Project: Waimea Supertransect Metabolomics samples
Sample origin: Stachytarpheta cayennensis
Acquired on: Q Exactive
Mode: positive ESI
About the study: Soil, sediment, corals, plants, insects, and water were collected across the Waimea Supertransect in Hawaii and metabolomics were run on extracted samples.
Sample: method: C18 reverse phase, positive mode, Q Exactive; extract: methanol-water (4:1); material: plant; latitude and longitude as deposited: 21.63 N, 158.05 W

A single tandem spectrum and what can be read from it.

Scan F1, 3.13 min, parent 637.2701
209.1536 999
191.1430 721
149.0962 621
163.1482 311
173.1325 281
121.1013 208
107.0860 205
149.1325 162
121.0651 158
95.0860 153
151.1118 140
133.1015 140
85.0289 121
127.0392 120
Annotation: Composition C28H45O16+; not identified further. Confidence 0.95.
Peaks:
- 209.1536 = C13H21O2+
- 191.1430 = C13H19O+
- 173.1325 = C13H17+
- 163.1482 = C12H19+
- 151.1118 = C10H15O+
- 149.1325 = C11H17+
- 149.0962 = C10H13O+
- 133.1015 = C10H13+
- 127.0392 = C6H7O3+
- 121.1013 = C9H13+
- 121.0651 = C8H9O+
- 107.0860 = C8H11+
- 95.0860 = C7H11+
- 85.0289 = C4H5O2+
